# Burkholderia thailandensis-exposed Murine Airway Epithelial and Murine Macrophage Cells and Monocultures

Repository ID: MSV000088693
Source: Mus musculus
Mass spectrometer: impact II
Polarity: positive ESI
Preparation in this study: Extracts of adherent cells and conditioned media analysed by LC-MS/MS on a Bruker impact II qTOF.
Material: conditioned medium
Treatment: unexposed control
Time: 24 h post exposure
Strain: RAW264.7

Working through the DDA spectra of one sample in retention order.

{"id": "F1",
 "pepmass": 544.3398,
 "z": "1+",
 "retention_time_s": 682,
 "ms2": [[184.073, 999, "C5H15NO4P+"], [104.107, 522, "C5H14NO+"], [544.340, 385, "C28H51NO7P+ precursor"], [86.097, 193, "C5H12N+"], [125.000, 129, "C2H6O4P+"]]}
Result: Fragments are those of a lysophosphatidylcholine. Mass fits LPC 20:4, C28H50NO7P, as [M+H]+.

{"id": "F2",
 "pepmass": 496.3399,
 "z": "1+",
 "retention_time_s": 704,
 "ms2": [[184.073, 999, "C5H15NO4P+"], [104.107, 521, "C5H14NO+"], [496.339, 478, "C24H51NO7P+ precursor"], [86.096, 208, "C5H12N+"], [125.000, 149, "C2H6O4P+"], [185.077, 53], [166.063, 42, "C5H13NO3P+"], [313.275, 28]]}
Result: Lipid: LPC 16:0 (C24H50NO7P, [M+H]+).

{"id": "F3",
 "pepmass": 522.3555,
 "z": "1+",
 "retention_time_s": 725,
 "ms2": [[184.073, 999, "C5H15NO4P+"], [104.107, 460, "C5H14NO+"], [522.353, 377, "C26H53NO7P+ precursor"], [86.096, 170, "C5H12N+"], [124.999, 153, "C2H6O4P+"]]}
Result: LPC 18:1, C26H52NO7P, [M+H]+; lysophosphatidylcholine by its class-specific fragments.

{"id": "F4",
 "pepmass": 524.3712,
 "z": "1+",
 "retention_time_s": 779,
 "ms2": [[184.073, 999, "C5H15NO4P+"], [104.107, 517, "C5H14NO+"], [524.370, 452, "C26H55NO7P+ precursor"], [86.096, 171, "C5H12N+"], [125.000, 125, "C2H6O4P+"], [185.076, 52], [105.110, 22], [341.305, 20]]}
Result: Level 3: LPC 18:0 | C26H54NO7P | [M+H]+.

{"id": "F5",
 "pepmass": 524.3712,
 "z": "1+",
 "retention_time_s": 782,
 "ms2": [[184.073, 999, "C5H15NO4P+"], [104.107, 462, "C5H14NO+"], [524.370, 410, "C26H55NO7P+ precursor"], [86.096, 167, "C5H12N+"], [124.999, 120, "C2H6O4P+"]]}
Result: lysophosphatidylcholine; LPC 18:0; C26H54NO7P; [M+H]+.

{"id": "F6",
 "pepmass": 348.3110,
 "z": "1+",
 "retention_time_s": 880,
 "ms2": [[313.274, 999, "C19H37O3+"], [239.237, 810, "C16H31O+"], [95.086, 258, "C7H11+"], [331.284, 227, "C19H39O4+"], [85.101, 170, "C6H13+"], [109.101, 144, "C8H13+"], [81.070, 109, "C6H9+"], [71.085, 94, "C5H11+"], [123.117, 71, "C9H15+"], [97.101, 55, "C7H13+"], [137.133, 37, "C10H17+"], [67.054, 22]]}
Result: [M+NH4]+ of MG 16:0, C19H38O4; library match, given at the level the spectrum supports. Compound class: monoacylglycerol.

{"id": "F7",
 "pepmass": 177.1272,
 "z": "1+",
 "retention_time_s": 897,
 "ms2": [[177.127, 999, "C12H17O+ precursor"], [91.054, 337, "C7H7+"], [119.086, 327, "C9H11+"], [137.096, 222, "C9H13O+"], [105.070, 209, "C8H9+"], [133.101, 63, "C10H13+"], [117.070, 53, "C9H9+"]]}
Result: Ion formula C12H17O+; adduct and structure open.

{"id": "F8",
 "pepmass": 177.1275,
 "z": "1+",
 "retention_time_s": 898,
 "ms2": [[177.127, 999, "C12H17O+ precursor"], [119.086, 382, "C9H11+"], [91.054, 288, "C7H7+"], [137.096, 223, "C9H13O+"], [105.070, 186, "C8H9+"], [133.102, 97, "C10H13+"], [122.073, 86, "C8H10O+•"], [117.070, 74, "C9H9+"], [149.132, 67, "C11H17+"], [103.054, 54, "C8H7+"], [107.049, 30, "C7H7O+"]]}
Result: Ion formula C12H17O+; adduct and structure open.

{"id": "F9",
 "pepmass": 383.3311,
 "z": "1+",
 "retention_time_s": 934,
 "ms2": [[383.331, 999, "C27H43O+ precursor"], [161.133, 454, "C12H17+"], [147.117, 380, "C11H15+"], [95.086, 348, "C7H11+"], [109.102, 328, "C8H13+"], [135.117, 316, "C10H15+"], [133.102, 307, "C10H13+"], [121.101, 275, "C9H13+"], [81.070, 246, "C6H9+"], [127.112, 209, "C8H15O+"], [149.133, 204, "C11H17+"], [365.321, 190, "C27H41+"], [175.148, 165, "C13H19+"], [215.179, 140, "C16H23+"], [173.133, 120, "C13H17+"], [187.148, 105, "C14H19+"], [201.163, 101, "C15H21+"], [163.148, 99, "C12H19+"], [255.212, 67], [243.212, 53], [239.179, 50, "C18H23+"], [229.194, 43, "C17H25+"], [67.054, 43, "C5H7+"]]}
Result: Ion formula C27H43O+; adduct and structure open. Likely class: Steroids and steroid derivatives.

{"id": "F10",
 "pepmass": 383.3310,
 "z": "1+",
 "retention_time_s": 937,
 "ms2": [[383.330, 999, "C27H43O+ precursor"], [161.132, 446, "C12H17+"], [109.101, 397, "C8H13+"], [147.117, 384, "C11H15+"], [135.117, 356, "C10H15+"], [95.086, 336, "C7H11+"], [81.070, 300, "C6H9+"], [127.112, 256, "C8H15O+"], [159.117, 232, "C12H15+"], [149.133, 222, "C11H17+"], [175.149, 216, "C13H19+"], [215.179, 150, "C16H23+"], [201.163, 150, "C15H21+"], [189.163, 100, "C14H21+"], [137.131, 66, "C10H17+"], [253.196, 53, "C19H25+"], [229.193, 50, "C17H25+"]]}
Result: Tentative composition C27H43O+.

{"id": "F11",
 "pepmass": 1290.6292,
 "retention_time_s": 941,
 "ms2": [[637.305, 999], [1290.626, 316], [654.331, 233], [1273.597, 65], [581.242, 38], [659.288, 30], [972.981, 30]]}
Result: No confident match or formula.

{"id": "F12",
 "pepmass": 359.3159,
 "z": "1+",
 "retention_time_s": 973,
 "ms2": [[341.305, 999, "C21H41O3+"], [267.268, 892, "C18H35O+"], [95.086, 676, "C7H11+"], [85.101, 398, "C6H13+"], [109.101, 334, "C8H13+"], [81.070, 309, "C6H9+"], [97.101, 258, "C7H13+"], [71.085, 235, "C5H11+"], [123.117, 165, "C9H15+"], [111.117, 120, "C8H15+"], [137.133, 102, "C10H17+"], [249.258, 85, "C18H33+"], [67.054, 72, "C5H7+"], [151.149, 60, "C11H19+"], [125.133, 33, "C9H17+"]]}
Result: [M+H]+ of C21H42O4. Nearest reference: MG 18:0; the fit is partial. Class: monoacylglycerol.
